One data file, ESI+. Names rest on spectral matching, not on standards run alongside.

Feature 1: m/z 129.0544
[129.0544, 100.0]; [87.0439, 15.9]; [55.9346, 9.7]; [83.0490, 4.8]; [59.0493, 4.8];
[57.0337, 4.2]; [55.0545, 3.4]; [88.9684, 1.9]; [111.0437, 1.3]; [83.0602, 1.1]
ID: The ion is C6H9O3+. Estimated probability 1.00. It comes off at 463 s.
Fragment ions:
  m/z 129.0544 C6H9O3+ precursor
  m/z 111.0437 C6H7O2+
  m/z 87.0439 C4H7O2+
  m/z 83.0490 C5H7O+
  m/z 59.0493 C3H7O+
  m/z 57.0337 C3H5O+
  m/z 55.0545 C4H7+

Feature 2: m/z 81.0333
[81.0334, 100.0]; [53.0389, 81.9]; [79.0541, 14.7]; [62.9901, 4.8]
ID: The ion is C5H5O+. Estimated probability 0.97. It comes off at 462 s.
Fragment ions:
  m/z 81.0334 C5H5O+ precursor
  m/z 53.0389 C4H5+

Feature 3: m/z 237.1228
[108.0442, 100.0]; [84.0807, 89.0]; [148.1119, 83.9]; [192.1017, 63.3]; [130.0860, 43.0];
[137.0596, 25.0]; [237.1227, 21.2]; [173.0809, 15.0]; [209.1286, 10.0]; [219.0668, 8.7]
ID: The ion is C12H17N2O3+. Estimated probability 0.97. It comes off at 464 s.
Fragment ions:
  m/z 237.1227 C12H17N2O3+ precursor
  m/z 209.1286 C11H17N2O2+
  m/z 192.1017 C11H14NO2+
  m/z 148.1119 C10H14N+
  m/z 137.0596 C8H9O2+
  m/z 130.0860 C6H12NO2+
  m/z 108.0442 C6H6NO+
  m/z 84.0807 C5H10N+

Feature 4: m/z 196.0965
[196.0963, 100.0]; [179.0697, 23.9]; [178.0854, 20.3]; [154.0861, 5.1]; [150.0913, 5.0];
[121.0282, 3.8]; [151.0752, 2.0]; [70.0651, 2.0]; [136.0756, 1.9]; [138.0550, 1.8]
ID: C10H14NO3+; most likely C10H13NO3 as [M+H]+. No structure assigned. Estimated probability 0.75. It comes off at 469 s.
Fragment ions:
  m/z 196.0963 C10H14NO3+ precursor
  m/z 179.0697 C10H11O3+
  m/z 178.0854 C10H12NO2+
  m/z 154.0861 C8H12NO2+
  m/z 151.0752 C9H11O2+
  m/z 150.0913 C9H12NO+
  m/z 138.0550 C7H8NO2+
  m/z 136.0756 C8H10NO+
  m/z 121.0282 C7H5O2+
  m/z 70.0651 C4H8N+

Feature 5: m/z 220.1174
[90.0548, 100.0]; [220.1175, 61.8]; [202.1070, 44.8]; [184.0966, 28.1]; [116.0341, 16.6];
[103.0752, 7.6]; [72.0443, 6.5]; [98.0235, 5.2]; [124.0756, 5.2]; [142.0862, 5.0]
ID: Level 2: pantothenic acid | C9H17NO5 | [M+H]+ | C(O)(C(=O)NCCC(=O)O)C(C)(C)CO. Class: Organooxygen compounds. It comes off at 463 s.
Fragment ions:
  m/z 220.1175 C9H18NO5+ precursor
  m/z 202.1070 C9H16NO4+
  m/z 184.0966 C9H14NO3+
  m/z 142.0862 C7H12NO2+
  m/z 124.0756 C7H10NO+
  m/z 116.0341 C4H6NO3+
  m/z 103.0752 C5H11O2+
  m/z 98.0235 C4H4NO2+
  m/z 90.0548 C3H8NO2+
  m/z 72.0443 C3H6NO+

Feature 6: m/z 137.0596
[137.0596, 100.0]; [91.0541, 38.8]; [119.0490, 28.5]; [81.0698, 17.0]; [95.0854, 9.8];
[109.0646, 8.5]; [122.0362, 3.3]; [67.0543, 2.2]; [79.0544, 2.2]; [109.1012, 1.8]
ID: The ion is C8H9O2+. May be an in-source fragment. Estimated probability 1.00. It comes off at 463 s.
Fragment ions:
  m/z 137.0596 C8H9O2+ precursor
  m/z 119.0490 C8H7O+
  m/z 109.0646 C7H9O+
  m/z 91.0541 C7H7+
  m/z 81.0698 C6H9+
  m/z 79.0544 C6H7+
  m/z 67.0543 C5H7+

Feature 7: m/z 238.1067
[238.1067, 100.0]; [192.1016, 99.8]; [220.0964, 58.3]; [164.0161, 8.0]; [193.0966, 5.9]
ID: C12H16NO4+; most likely C12H15NO4 as [M+H]+. No structure assigned. Estimated probability 0.93. It comes off at 471 s.
Fragment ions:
  m/z 238.1067 C12H16NO4+ precursor
  m/z 220.0964 C12H14NO3+
  m/z 192.1016 C11H14NO2+

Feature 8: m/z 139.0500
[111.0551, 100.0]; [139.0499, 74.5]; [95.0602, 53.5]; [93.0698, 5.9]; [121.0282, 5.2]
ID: C6H7N2O2+; most likely C6H6N2O2 as [M+H]+. No structure assigned. Class: Diazines. Estimated probability 0.99. It comes off at 469 s.
Possible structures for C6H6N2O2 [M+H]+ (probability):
  5-methylpyrazine-2-carboxylic acid, Cc1cnc(C(=O)O)cn1 (0.13)
  other (0.87)
Fragment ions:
  m/z 139.0499 C6H7N2O2+ precursor
  m/z 111.0551 C5H7N2O+
  m/z 95.0602 C5H7N2+

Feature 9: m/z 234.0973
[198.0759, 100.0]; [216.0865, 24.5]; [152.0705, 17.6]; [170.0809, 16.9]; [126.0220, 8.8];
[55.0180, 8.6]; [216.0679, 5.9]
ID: C9H16NO6+; most likely C9H15NO6 as [M+H]+. No structure assigned. Class: Carboxylic acids and derivatives. Estimated probability 0.97. It comes off at 465 s.
Possible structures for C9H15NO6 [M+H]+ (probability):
  CC(C)(C(=O)O)C(O)C(=O)NCCC(=O)O (0.50)
  other (0.50)
Fragment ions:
  m/z 216.0865 C9H14NO5+
  m/z 198.0759 C9H12NO4+
  m/z 170.0809 C8H12NO3+
  m/z 152.0705 C8H10NO2+
  m/z 55.0180 C3H3O+

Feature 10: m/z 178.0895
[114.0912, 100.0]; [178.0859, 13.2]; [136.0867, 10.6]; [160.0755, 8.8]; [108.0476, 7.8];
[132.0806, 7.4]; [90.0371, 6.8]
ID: C7H16NO2S+; most likely C7H15NO2S as [M+H]+. No structure assigned. Estimated probability 0.95. It comes off at 467 s.
Fragment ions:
  m/z 114.0912 C6H12NO+
  m/z 108.0476 C3H10NOS+
  m/z 90.0371 C3H8NS+

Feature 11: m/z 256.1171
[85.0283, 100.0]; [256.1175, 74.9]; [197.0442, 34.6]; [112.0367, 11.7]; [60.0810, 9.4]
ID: The ion is C12H18NO5+. Estimated probability 0.99. It comes off at 468 s.
Fragment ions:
  m/z 256.1175 C12H18NO5+ precursor
  m/z 197.0442 C9H9O5+
  m/z 85.0283 C4H5O2+
  m/z 60.0810 C3H10N+

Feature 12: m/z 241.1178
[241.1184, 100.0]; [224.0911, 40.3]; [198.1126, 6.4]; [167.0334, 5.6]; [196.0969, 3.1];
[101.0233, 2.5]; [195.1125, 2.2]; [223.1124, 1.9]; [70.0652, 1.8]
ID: The ion is C11H17N2O4+. Estimated probability 0.98. It comes off at 469 s.
Fragment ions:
  m/z 241.1184 C11H17N2O4+ precursor
  m/z 224.0911 C11H14NO4+
  m/z 198.1126 C10H16NO3+
  m/z 196.0969 C10H14NO3+
  m/z 195.1125 C10H15N2O2+
  m/z 167.0334 C8H7O4+
  m/z 101.0233 C4H5O3+
  m/z 70.0652 C4H8N+

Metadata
Species: Homo sapiens
Treatment: nonsmokers
Method: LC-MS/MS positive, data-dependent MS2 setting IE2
Material: urine
Dataset: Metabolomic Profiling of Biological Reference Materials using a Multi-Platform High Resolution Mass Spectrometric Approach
Keywords: Metabolomics, Biofluid
